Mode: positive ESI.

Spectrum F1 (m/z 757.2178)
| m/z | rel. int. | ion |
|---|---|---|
| 449.1075 | 54 | C21H21O11+ |
| 431.0964 | 50 | C21H19O10+ |
| 413.0861 | 27 | C21H17O9+ |
| 395.0756 | 23 | C21H15O8+ |
| 383.0759 | 29 | C20H15O8+ |
| 377.0648 | 5 | C21H13O7+ |
| 365.0667 | 6 | C20H13O7+ |
| 353.0649 | 44 | C19H13O7+ |
| 329.0649 | 100 | C17H13O7+ |
| 311.0550 | 5 | C17H11O6+ |
| 299.0544 | 33 | C16H11O6+ |
| 129.0546 | 11 | C6H9O3+ |
| 85.0288 | 34 | C4H5O2+ |
| 71.0497 | 17 | C4H7O+ |
Assignment: The ion is C33H41O20+. Class: Flavonoids. Retention time: 3.3 min.

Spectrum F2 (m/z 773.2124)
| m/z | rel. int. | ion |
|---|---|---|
| 465.1022 | 46 | C21H21O12+ |
| 447.0916 | 44 | C21H19O11+ |
| 429.0811 | 27 | C21H17O10+ |
| 411.0704 | 23 | C21H15O9+ |
| 399.0704 | 27 | C20H15O9+ |
| 393.0599 | 6 | C21H13O8+ |
| 381.0610 | 4 | C20H13O8+ |
| 369.0599 | 44 | C19H13O8+ |
| 345.0600 | 100 | C17H13O8+ |
| 327.0489 | 6 | C17H11O7+ |
| 315.0493 | 32 | C16H11O7+ |
| 129.0546 | 12 |  |
| 85.0288 | 36 | C4H5O2+ |
| 71.0497 | 21 | C4H7O+ |
Assignment: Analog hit: a known compound | CC1OC(OC2C(c3c(O)cc(OC4OC(CO)C(O)C(O)C4O)c4c(=O)cc(-c5ccc(O)cc5)oc34)OC(CO)C(O)C2O)C(O)C(O)C1O | [M+H]+ | delta +31.9898 | +O2. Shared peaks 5, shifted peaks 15. Formula C33H40O21, [M+H]+. Reads as two more oxygens. The scaffold is a hypothesis. Retention time: 3.4 min.

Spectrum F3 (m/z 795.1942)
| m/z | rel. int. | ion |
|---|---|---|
| 795.1940 | 100 | C33H40NaO21+ precursor |
| 777.1835 | 8 | C33H38NaO20+ loss of H2O |
| 705.1641 | 8 |  |
| 675.1552 | 13 |  |
| 650.1627 | 3 |  |
| 633.6660 | 2 |  |
| 617.7504 | 2 |  |
| 487.0846 | 41 | C21H20NaO12+ |
| 469.0742 | 30 | C21H18NaO11+ |
| 451.0607 | 3 |  |
| 397.0552 | 4 |  |
| 367.0444 | 3 |  |
| 353.9783 | 2 |  |
| 331.0995 | 19 | C12H20NaO9+ |
Assignment: Ion C33H40NaO21+, likely [M+Na]+ of C33H40O21; structure open. Retention time: 3.4 min.

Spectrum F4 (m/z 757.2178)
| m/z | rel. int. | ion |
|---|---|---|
| 449.1075 | 59 | C21H21O11+ |
| 431.0969 | 53 | C21H19O10+ |
| 413.0855 | 32 | C21H17O9+ |
| 395.0757 | 26 | C21H15O8+ |
| 383.0757 | 30 | C20H15O8+ |
| 377.0663 | 6 | C21H13O7+ |
| 365.0653 | 6 | C20H13O7+ |
| 353.0652 | 48 | C19H13O7+ |
| 329.0653 | 100 | C17H13O7+ |
| 311.0531 | 8 |  |
| 299.0546 | 35 | C16H11O6+ |
| 129.0547 | 15 | C6H9O3+ |
| 85.0289 | 36 | C4H5O2+ |
| 71.0497 | 20 | C4H7O+ |
Assignment: The ion is C33H41O20+. Class: Flavonoids. Retention time: 3.4 min.

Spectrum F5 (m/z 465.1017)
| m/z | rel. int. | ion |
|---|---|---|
| 447.0929 | 7 | C21H19O11+ loss of H2O |
| 429.0807 | 21 | C21H17O10+ loss of 2 H2O |
| 411.0703 | 25 | C21H15O9+ loss of 3 H2O |
| 399.0705 | 15 | C20H15O9+ loss of CH6O3 |
| 393.0598 | 14 | C21H13O8+ loss of H8O4 |
| 383.0764 | 3 |  |
| 381.0594 | 13 | C20H13O8+ loss of CH8O4 |
| 369.0599 | 49 | C19H13O8+ loss of C2H8O4 |
| 355.0802 | 8 | C19H15O7+ |
| 345.0600 | 100 | C17H13O8+ |
| 341.0652 | 7 | C18H13O7+ |
| 327.0496 | 10 | C17H11O7+ |
| 315.0493 | 78 | C16H11O7+ |
| 303.0489 | 3 |  |
Assignment: The ion is C21H21O12+. Retention time: 3.4 min.

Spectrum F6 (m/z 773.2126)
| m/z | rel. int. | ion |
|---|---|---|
| 465.1022 | 50 | C21H21O12+ |
| 447.0916 | 47 | C21H19O11+ |
| 429.0811 | 28 | C21H17O10+ |
| 411.0705 | 24 | C21H15O9+ |
| 399.0705 | 26 | C20H15O9+ |
| 393.0598 | 5 | C21H13O8+ |
| 381.0593 | 5 | C20H13O8+ |
| 369.0598 | 43 | C19H13O8+ |
| 345.0600 | 100 | C17H13O8+ |
| 327.0498 | 7 | C17H11O7+ |
| 315.0494 | 33 | C16H11O7+ |
| 129.0546 | 12 |  |
| 85.0289 | 34 | C4H5O2+ |
| 71.0497 | 20 | C4H7O+ |
Assignment: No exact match. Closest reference: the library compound, CC1OC(OC2C(c3c(O)cc(OC4OC(CO)C(O)C(O)C4O)c4c(=O)cc(-c5ccc(O)cc5)oc34)OC(CO)C(O)C2O)C(O)C(O)C1O ([M+H]+ 741.2237), shifted by +31.9898 (+O2). 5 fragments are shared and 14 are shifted. So [M+H]+ of C33H40O21. The link is tentative. Retention time: 3.4 min.

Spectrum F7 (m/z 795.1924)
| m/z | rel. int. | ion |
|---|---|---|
| 795.1938 | 100 | C33H40NaO21+ precursor |
| 777.1803 | 7 |  |
| 705.1619 | 7 | C30H34NaO18+ loss of C3H6O3 |
| 675.1511 | 12 | C29H32NaO17+ |
| 487.0836 | 41 | C21H20NaO12+ |
| 469.0737 | 24 | C21H18NaO11+ |
| 451.0612 | 3 |  |
| 397.0532 | 4 | C18H14NaO9+ |
| 367.0418 | 4 | C17H12NaO8+ |
| 331.0987 | 18 | C12H20NaO9+ |
| 254.1790 | 2 |  |
Assignment: Ion C33H40NaO21+, likely [M+Na]+ of C33H40O21; structure open. Retention time: 3.4 min.

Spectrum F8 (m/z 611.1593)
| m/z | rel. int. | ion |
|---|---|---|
| 465.1026 | 21 | C21H21O12+ |
| 447.0907 | 32 | C21H19O11+ |
| 429.0809 | 24 | C21H17O10+ |
| 411.0704 | 24 |  |
| 399.0711 | 20 | C20H15O9+ |
| 393.0597 | 5 |  |
| 381.0592 | 5 |  |
| 369.0598 | 42 | C19H13O8+ |
| 345.0599 | 100 | C17H13O8+ |
| 327.0498 | 5 | C17H11O7+ |
| 315.0490 | 37 | C16H11O7+ |
| 129.0545 | 17 | C6H9O3+ |
| 85.0289 | 48 | C4H5O2+ |
| 71.0498 | 40 | C4H7O+ |
Assignment: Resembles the [M+H]+ spectrum of isovitexin 2''-O-rhamnoside (CC1OC(OC2C(c3c(O)cc4oc(-c5ccc(O)cc5)cc(=O)c4c3O)OC(CO)C(O)C2O)C(O)C(O)C1O, m/z 579.1708); the precursor differs by +O2. 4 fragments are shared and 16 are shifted. Ion C27H31O16+, neutral C27H30O16. Suggests two more oxygens. The scaffold is a hypothesis. Retention time: 3.4 min.

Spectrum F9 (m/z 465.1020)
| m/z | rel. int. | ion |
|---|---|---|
| 447.0907 | 9 | C21H19O11+ loss of H2O |
| 429.0811 | 20 | C21H17O10+ loss of 2 H2O |
| 411.0703 | 26 | C21H15O9+ loss of 3 H2O |
| 399.0706 | 16 | C20H15O9+ loss of CH6O3 |
| 393.0595 | 13 | C21H13O8+ loss of H8O4 |
| 383.0771 | 4 | C20H15O8+ loss of CH6O4 |
| 381.0598 | 14 | C20H13O8+ loss of CH8O4 |
| 369.0599 | 52 | C19H13O8+ loss of C2H8O4 |
| 355.0809 | 7 | C19H15O7+ |
| 345.0601 | 100 | C17H13O8+ |
| 341.0661 | 5 | C18H13O7+ |
| 327.0490 | 9 | C17H11O7+ |
| 315.0494 | 77 | C16H11O7+ |
| 303.0486 | 3 |  |
Assignment: The ion is C21H21O12+. Retention time: 3.4 min.

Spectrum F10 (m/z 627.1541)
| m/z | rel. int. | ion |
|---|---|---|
| 465.1026 | 10 | C21H21O12+ |
| 447.0916 | 24 | C21H19O11+ |
| 429.0811 | 26 | C21H17O10+ |
| 411.0712 | 25 |  |
| 399.0706 | 21 | C20H15O9+ |
| 393.0604 | 9 |  |
| 381.0601 | 8 |  |
| 369.0600 | 51 | C19H13O8+ |
| 345.0600 | 100 | C17H13O8+ |
| 327.0487 | 8 | C17H11O7+ |
| 315.0494 | 47 | C16H11O7+ |
| 127.0391 | 6 | C6H7O3+ |
| 97.0286 | 7 | C5H5O2+ |
| 85.0289 | 17 | C4H5O2+ |
Assignment: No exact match. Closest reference: Vitexin 2''-O-beta-D-glucoside, O=c1cc(-c2ccc(O)cc2)oc2c(C3OC(CO)C(O)C(O)C3OC3OC(CO)C(O)C(O)C3O)c(O)cc(O)c12 ([M+H]+ 595.1657), shifted by +31.9898 (+O2). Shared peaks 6, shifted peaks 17. Ion C27H31O17+, neutral C27H30O17. Suggests two more oxygens. The formula is firmer than the structure. Retention time: 3.4 min.

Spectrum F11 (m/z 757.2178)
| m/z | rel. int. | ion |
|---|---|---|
| 611.1594 | 5 | C27H31O16+ |
| 449.1073 | 51 | C21H21O11+ |
| 431.0966 | 52 | C21H19O10+ |
| 413.0855 | 29 | C21H17O9+ |
| 395.0758 | 25 | C21H15O8+ |
| 383.0757 | 32 | C20H15O8+ |
| 377.0643 | 5 | C21H13O7+ |
| 353.0651 | 46 | C19H13O7+ |
| 329.0650 | 100 | C17H13O7+ |
| 311.0557 | 7 | C17H11O6+ |
| 299.0549 | 34 | C16H11O6+ |
| 129.0547 | 13 | C6H9O3+ |
| 85.0288 | 37 | C4H5O2+ |
| 71.0497 | 19 | C4H7O+ |
Assignment: The ion is C33H41O20+. Class: Flavonoids. Retention time: 3.4 min.

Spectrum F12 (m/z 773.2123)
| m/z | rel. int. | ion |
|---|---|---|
| 465.1025 | 44 | C21H21O12+ |
| 447.0917 | 43 | C21H19O11+ |
| 429.0807 | 29 | C21H17O10+ |
| 411.0704 | 24 | C21H15O9+ |
| 399.0703 | 23 | C20H15O9+ |
| 393.0601 | 5 | C21H13O8+ |
| 381.0604 | 5 | C20H13O8+ |
| 369.0599 | 43 | C19H13O8+ |
| 345.0600 | 100 | C17H13O8+ |
| 327.0498 | 7 | C17H11O7+ |
| 315.0490 | 29 | C16H11O7+ |
| 129.0546 | 12 |  |
| 85.0288 | 33 | C4H5O2+ |
| 71.0497 | 18 | C4H7O+ |
Assignment: Level 3: related to the [M+H]+ ion of a known compound, CC1OC(OC2C(c3c(O)cc(OC4OC(CO)C(O)C(O)C4O)c4c(=O)cc(-c5ccc(O)cc5)oc34)OC(CO)C(O)C2O)C(O)C(O)C1O, with +O2 (+31.9898 Da). 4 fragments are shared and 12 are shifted. Likely C33H40O21, observed as [M+H]+. Treat the relationship as a lead only. Retention time: 3.4 min.

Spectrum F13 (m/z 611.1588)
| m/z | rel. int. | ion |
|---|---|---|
| 465.1015 | 30 | C21H21O12+ |
| 447.0913 | 33 | C21H19O11+ |
| 429.0802 | 32 | C21H17O10+ |
| 411.0713 | 23 |  |
| 399.0727 | 18 | C20H15O9+ |
| 393.0623 | 11 |  |
| 383.0765 | 10 | C20H15O8+ |
| 369.0596 | 45 | C19H13O8+ |
| 345.0598 | 100 | C17H13O8+ |
| 329.0651 | 18 | C17H13O7+ |
| 315.0497 | 33 | C16H11O7+ |
| 129.0548 | 24 | C6H9O3+ |
| 85.0288 | 63 | C4H5O2+ |
| 71.0497 | 42 | C4H7O+ |
Assignment: The ion is C27H31O16+. Class: Flavonoids. Retention time: 3.4 min.

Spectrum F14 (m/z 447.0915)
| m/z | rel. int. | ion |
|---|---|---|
| 447.0926 | 17 | C21H19O11+ precursor |
| 429.0801 | 23 | C21H17O10+ loss of H2O |
| 411.0716 | 33 | C21H15O9+ loss of 2 H2O |
| 399.0698 | 14 | C20H15O9+ loss of CH4O2 |
| 393.0605 | 21 | C21H13O8+ loss of 3 H2O |
| 381.0609 | 22 | C20H13O8+ loss of CH6O3 |
| 369.0598 | 91 | C19H13O8+ loss of C2H6O3 |
| 355.0798 | 6 | C19H15O7+ loss of C2H4O4 |
| 345.0617 | 6 | C17H13O8+ |
| 341.0654 | 10 | C18H13O7+ |
| 327.0490 | 12 | C17H11O7+ |
| 315.0498 | 100 | C16H11O7+ |
| 303.0504 | 5 | C15H11O7+ |
| 118.8658 | 6 |  |
Assignment: The ion is C21H19O11+. Retention time: 3.4 min.

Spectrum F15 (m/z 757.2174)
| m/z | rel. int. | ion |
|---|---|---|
| 449.1074 | 54 | C21H21O11+ |
| 431.0970 | 49 | C21H19O10+ |
| 413.0855 | 30 | C21H17O9+ |
| 395.0757 | 22 | C21H15O8+ |
| 383.0757 | 31 | C20H15O8+ |
| 377.0653 | 6 | C21H13O7+ |
| 365.0656 | 5 | C20H13O7+ |
| 353.0650 | 47 | C19H13O7+ |
| 329.0650 | 100 | C17H13O7+ |
| 311.0546 | 7 | C17H11O6+ |
| 299.0545 | 33 | C16H11O6+ |
| 129.0546 | 10 | C6H9O3+ |
| 85.0289 | 34 | C4H5O2+ |
| 71.0497 | 22 | C4H7O+ |
Assignment: The ion is C33H41O20+. Class: Flavonoids. Retention time: 3.4 min.

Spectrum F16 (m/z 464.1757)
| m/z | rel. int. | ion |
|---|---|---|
| 321.0811 | 4 |  |
| 177.0397 | 5 | C6H9O6+ |
| 163.0598 | 34 | C6H11O5+ |
| 159.0287 | 20 | C6H7O5+ |
| 145.0493 | 100 | C6H9O4+ |
| 141.0181 | 88 | C6H5O4+ |
| 127.0390 | 39 | C6H7O3+ |
| 109.0288 | 4 |  |
| 97.0287 | 26 | C5H5O2+ |
| 91.0546 | 43 | C7H7+ |
| 91.0394 | 6 | C3H7O3+ |
| 85.0288 | 72 | C4H5O2+ |
| 69.0341 | 3 |  |
| 61.0291 | 4 |  |
Assignment: Ion C19H30NO12+, likely [M+NH4]+ of C19H26O12; structure open. Class: Organooxygen compounds. Retention time: 3.4 min.

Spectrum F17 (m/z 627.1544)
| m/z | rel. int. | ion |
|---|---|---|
| 465.1015 | 11 | C21H21O12+ |
| 447.0922 | 26 | C21H19O11+ |
| 429.0817 | 20 | C21H17O10+ |
| 411.0688 | 24 |  |
| 399.0709 | 20 | C20H15O9+ |
| 393.0595 | 8 |  |
| 381.0604 | 5 |  |
| 369.0598 | 53 | C19H13O8+ |
| 345.0599 | 100 | C17H13O8+ |
| 327.0505 | 7 | C17H11O7+ |
| 315.0493 | 59 | C16H11O7+ |
| 145.0493 | 5 |  |
| 127.0390 | 9 | C6H7O3+ |
| 85.0289 | 17 | C4H5O2+ |
Assignment: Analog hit: Vitexin 2''-O-beta-D-glucoside | O=c1cc(-c2ccc(O)cc2)oc2c(C3OC(CO)C(O)C(O)C3OC3OC(CO)C(O)C(O)C3O)c(O)cc(O)c12 | [M+H]+ | delta +31.9898 | +O2. (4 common, 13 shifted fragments) So [M+H]+ of C27H30O17. Suggests two more oxygens. The link is tentative. Retention time: 3.4 min.

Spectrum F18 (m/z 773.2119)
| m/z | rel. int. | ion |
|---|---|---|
| 745.9020 | 4 |  |
| 465.1020 | 53 | C21H21O12+ |
| 447.0917 | 49 | C21H19O11+ |
| 429.0805 | 27 | C21H17O10+ |
| 411.0705 | 24 | C21H15O9+ |
| 399.0709 | 24 | C20H15O9+ |
| 381.0592 | 6 | C20H13O8+ |
| 369.0605 | 38 | C19H13O8+ |
| 345.0600 | 100 | C17H13O8+ |
| 327.0496 | 4 | C17H11O7+ |
| 315.0489 | 31 | C16H11O7+ |
| 129.0548 | 13 | C6H9O3+ |
| 85.0289 | 25 | C4H5O2+ |
| 71.0497 | 20 | C4H7O+ |
Assignment: Ion C33H41O21+, likely [M+H]+ of C33H40O21; structure open. Class: Flavonoids. Retention time: 3.4 min.

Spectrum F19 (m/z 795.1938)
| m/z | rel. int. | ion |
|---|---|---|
| 795.1918 | 100 | C33H40NaO21+ precursor |
| 777.1767 | 10 |  |
| 705.1613 | 11 | C30H34NaO18+ loss of C3H6O3 |
| 675.1503 | 14 | C29H32NaO17+ |
| 487.0841 | 37 | C21H20NaO12+ |
| 469.0737 | 24 | C21H18NaO11+ |
| 348.8244 | 8 |  |
| 331.0994 | 16 | C12H20NaO9+ |
| 223.2478 | 7 |  |
| 79.9486 | 6 |  |
Assignment: Ion C33H40NaO21+, likely [M+Na]+ of C33H40O21; structure open. Retention time: 3.4 min.

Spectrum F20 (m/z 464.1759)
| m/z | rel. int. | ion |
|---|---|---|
| 321.0826 | 5 | C12H17O10+ |
| 177.0392 | 5 | C6H9O6+ |
| 163.0599 | 37 | C6H11O5+ |
| 159.0287 | 23 | C6H7O5+ |
| 145.0494 | 100 | C6H9O4+ |
| 141.0181 | 82 | C6H5O4+ |
| 127.0390 | 40 | C6H7O3+ |
| 109.0289 | 3 |  |
| 99.0443 | 3 |  |
| 97.0287 | 26 | C5H5O2+ |
| 91.0546 | 47 | C7H7+ |
| 91.0394 | 7 | C3H7O3+ |
| 85.0289 | 76 | C4H5O2+ |
| 69.0341 | 3 |  |
Assignment: Ion C19H30NO12+, likely [M+NH4]+ of C19H26O12; structure open. Class: Organooxygen compounds. Retention time: 3.4 min.

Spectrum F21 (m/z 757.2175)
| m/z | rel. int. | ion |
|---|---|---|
| 449.1075 | 48 | C21H21O11+ |
| 431.0966 | 50 | C21H19O10+ |
| 413.0857 | 29 | C21H17O9+ |
| 395.0751 | 24 | C21H15O8+ |
| 383.0761 | 27 | C20H15O8+ |
| 377.0648 | 5 | C21H13O7+ |
| 365.0647 | 4 | C20H13O7+ |
| 353.0649 | 45 | C19H13O7+ |
| 329.0650 | 100 | C17H13O7+ |
| 311.0540 | 7 | C17H11O6+ |
| 299.0543 | 33 | C16H11O6+ |
| 129.0545 | 12 | C6H9O3+ |
| 85.0288 | 33 | C4H5O2+ |
| 71.0497 | 17 | C4H7O+ |
Assignment: The ion is C33H41O20+. Class: Flavonoids. Retention time: 3.4 min.

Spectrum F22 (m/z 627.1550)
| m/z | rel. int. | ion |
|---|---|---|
| 465.1031 | 14 | C21H21O12+ |
| 447.0919 | 23 | C21H19O11+ |
| 429.0792 | 18 |  |
| 411.0717 | 28 |  |
| 399.0700 | 21 | C20H15O9+ |
| 381.0609 | 12 |  |
| 369.0602 | 53 | C19H13O8+ |
| 345.0604 | 100 | C17H13O8+ |
| 337.3730 | 8 |  |
| 337.3344 | 7 |  |
| 327.0489 | 8 | C17H11O7+ |
| 315.0486 | 51 | C16H11O7+ |
| 127.0392 | 7 | C6H7O3+ |
| 85.0289 | 20 | C4H5O2+ |
Assignment: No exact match. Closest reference: Vitexin 2''-O-beta-D-glucoside, O=c1cc(-c2ccc(O)cc2)oc2c(C3OC(CO)C(O)C(O)C3OC3OC(CO)C(O)C(O)C3O)c(O)cc(O)c12 ([M+H]+ 595.1657), shifted by +31.9898 (+O2). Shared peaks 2, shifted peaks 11. So [M+H]+ of C27H30O17. The formula is firmer than the structure. Retention time: 3.4 min.

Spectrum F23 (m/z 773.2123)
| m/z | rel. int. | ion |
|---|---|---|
| 465.1017 | 58 | C21H21O12+ |
| 447.0919 | 47 | C21H19O11+ |
| 429.0805 | 25 | C21H17O10+ |
| 411.0694 | 26 | C21H15O9+ |
| 399.0709 | 28 | C20H15O9+ |
| 393.0601 | 7 | C21H13O8+ |
| 381.0578 | 5 |  |
| 369.0603 | 41 | C19H13O8+ |
| 345.0599 | 100 | C17H13O8+ |
| 327.0496 | 7 | C17H11O7+ |
| 315.0495 | 30 | C16H11O7+ |
| 129.0546 | 13 |  |
| 85.0289 | 36 | C4H5O2+ |
| 71.0498 | 18 | C4H7O+ |
Assignment: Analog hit: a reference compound | CC1OC(OC2C(c3c(O)cc(OC4OC(CO)C(O)C(O)C4O)c4c(=O)cc(-c5ccc(O)cc5)oc34)OC(CO)C(O)C2O)C(O)C(O)C1O | [M+H]+ | delta +31.9898 | +O2. (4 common, 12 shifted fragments) That gives C33H40O21 ([M+H]+). The scaffold is a hypothesis. Retention time: 3.4 min.

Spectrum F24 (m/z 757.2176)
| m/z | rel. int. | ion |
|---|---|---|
| 449.1070 | 48 | C21H21O11+ |
| 431.0967 | 50 | C21H19O10+ |
| 413.0859 | 33 | C21H17O9+ |
| 395.0750 | 26 | C21H15O8+ |
| 383.0759 | 26 | C20H15O8+ |
| 377.0638 | 7 |  |
| 365.0658 | 6 | C20H13O7+ |
| 353.0651 | 45 | C19H13O7+ |
| 329.0650 | 100 | C17H13O7+ |
| 311.0549 | 6 | C17H11O6+ |
| 299.0546 | 29 | C16H11O6+ |
| 129.0546 | 11 | C6H9O3+ |
| 85.0288 | 34 | C4H5O2+ |
| 71.0497 | 20 | C4H7O+ |
Assignment: The ion is C33H41O20+. Class: Flavonoids. Retention time: 3.4 min.

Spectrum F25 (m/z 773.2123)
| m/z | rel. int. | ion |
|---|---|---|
| 465.1019 | 52 | C21H21O12+ |
| 447.0912 | 45 | C21H19O11+ |
| 429.0803 | 26 | C21H17O10+ |
| 411.0711 | 23 | C21H15O9+ |
| 399.0698 | 25 | C20H15O9+ |
| 393.0579 | 7 |  |
| 369.0605 | 40 | C19H13O8+ |
| 345.0601 | 100 | C17H13O8+ |
| 327.0503 | 5 | C17H11O7+ |
| 315.0496 | 32 | C16H11O7+ |
| 303.0496 | 8 | C15H11O7+ |
| 129.0544 | 8 |  |
| 85.0289 | 31 | C4H5O2+ |
| 71.0497 | 15 | C4H7O+ |
Assignment: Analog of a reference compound (CC1OC(OC2C(c3c(O)cc(OC4OC(CO)C(O)C(O)C4O)c4c(=O)cc(-c5ccc(O)cc5)oc34)OC(CO)C(O)C2O)C(O)C(O)C1O); mass difference +31.9898, +O2. 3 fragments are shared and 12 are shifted. Formula C33H40O21, [M+H]+. The scaffold is a hypothesis. Retention time: 3.5 min.

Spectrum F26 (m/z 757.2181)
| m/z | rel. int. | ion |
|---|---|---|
| 449.1073 | 56 | C21H21O11+ |
| 431.0967 | 48 | C21H19O10+ |
| 413.0862 | 29 | C21H17O9+ |
| 395.0756 | 24 | C21H15O8+ |
| 383.0756 | 30 | C20H15O8+ |
| 377.0673 | 6 | C21H13O7+ |
| 365.0649 | 5 | C20H13O7+ |
| 353.0652 | 46 | C19H13O7+ |
| 329.0650 | 100 | C17H13O7+ |
| 311.0544 | 6 | C17H11O6+ |
| 299.0546 | 34 | C16H11O6+ |
| 129.0544 | 11 | C6H9O3+ |
| 85.0289 | 30 | C4H5O2+ |
| 71.0497 | 19 | C4H7O+ |
Assignment: The ion is C33H41O20+. Class: Flavonoids. Retention time: 3.5 min.

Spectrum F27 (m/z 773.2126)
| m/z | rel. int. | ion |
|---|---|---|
| 465.1019 | 55 | C21H21O12+ |
| 447.0910 | 53 | C21H19O11+ |
| 429.0798 | 36 | C21H17O10+ |
| 411.0702 | 21 | C21H15O9+ |
| 399.0693 | 27 |  |
| 381.0598 | 6 | C20H13O8+ |
| 369.0604 | 43 | C19H13O8+ |
| 345.0604 | 100 | C17H13O8+ |
| 337.4030 | 10 |  |
| 315.0509 | 27 | C16H11O7+ |
| 303.0510 | 7 | C15H11O7+ |
| 129.0549 | 14 |  |
| 85.0289 | 30 | C4H5O2+ |
| 71.0499 | 16 | C4H7O+ |
Assignment: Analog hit: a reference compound | CC1OC(OC2C(c3c(O)cc(OC4OC(CO)C(O)C(O)C4O)c4c(=O)cc(-c5ccc(O)cc5)oc34)OC(CO)C(O)C2O)C(O)C(O)C1O | [M+H]+ | delta +31.9898 | +O2. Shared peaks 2, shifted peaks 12. Ion C33H41O21+, neutral C33H40O21. The formula is firmer than the structure. Retention time: 3.5 min.

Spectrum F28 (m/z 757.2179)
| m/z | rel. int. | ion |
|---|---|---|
| 449.1071 | 55 | C21H21O11+ |
| 431.0967 | 55 | C21H19O10+ |
| 413.0859 | 30 | C21H17O9+ |
| 395.0754 | 26 | C21H15O8+ |
| 383.0753 | 32 | C20H15O8+ |
| 377.0660 | 5 | C21H13O7+ |
| 365.0649 | 5 | C20H13O7+ |
| 353.0650 | 47 | C19H13O7+ |
| 329.0650 | 100 | C17H13O7+ |
| 311.0551 | 7 | C17H11O6+ |
| 299.0545 | 31 | C16H11O6+ |
| 129.0546 | 11 | C6H9O3+ |
| 85.0289 | 38 | C4H5O2+ |
| 71.0497 | 19 | C4H7O+ |
Assignment: The ion is C33H41O20+. Class: Flavonoids. Retention time: 3.5 min.

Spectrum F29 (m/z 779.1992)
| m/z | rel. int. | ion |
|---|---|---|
| 779.1992 | 100 | C33H40NaO20+ precursor |
| 689.1658 | 12 |  |
| 661.3110 | 8 |  |
| 659.1583 | 15 |  |
| 618.6331 | 7 |  |
| 471.0898 | 31 | C21H20NaO11+ |
| 453.0779 | 29 | C21H18NaO10+ |
| 434.5001 | 6 |  |
| 388.1388 | 6 | C17H24O10+• |
| 383.1210 | 9 |  |
| 353.7342 | 6 |  |
| 331.1016 | 9 |  |
| 263.8717 | 6 |  |
| 186.8902 | 6 |  |
Assignment: The ion is C33H40NaO20+. Retention time: 3.5 min.

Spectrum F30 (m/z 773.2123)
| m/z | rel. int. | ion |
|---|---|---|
| 745.3712 | 6 |  |
| 465.1032 | 48 | C21H21O12+ |
| 447.0904 | 39 | C21H19O11+ |
| 429.0836 | 28 | C21H17O10+ |
| 411.0720 | 22 | C21H15O9+ |
| 399.0716 | 22 | C20H15O9+ |
| 369.0612 | 42 | C19H13O8+ |
| 345.0599 | 100 | C17H13O8+ |
| 315.0501 | 31 | C16H11O7+ |
| 253.3098 | 6 |  |
| 161.0303 | 6 |  |
| 129.0551 | 9 | C6H9O3+ |
| 85.0287 | 30 | C4H5O2+ |
| 71.0497 | 14 | C4H7O+ |
Assignment: Ion C33H41O21+, likely [M+H]+ of C33H40O21; structure open. Class: Flavonoids. Retention time: 3.5 min.

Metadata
Source: Albuca bracteata
Instrument: Orbitrap Fusion
Setting: botanical garden, adult live plants
Material: flower
Dataset: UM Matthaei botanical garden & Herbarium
Keywords: Plant peptides
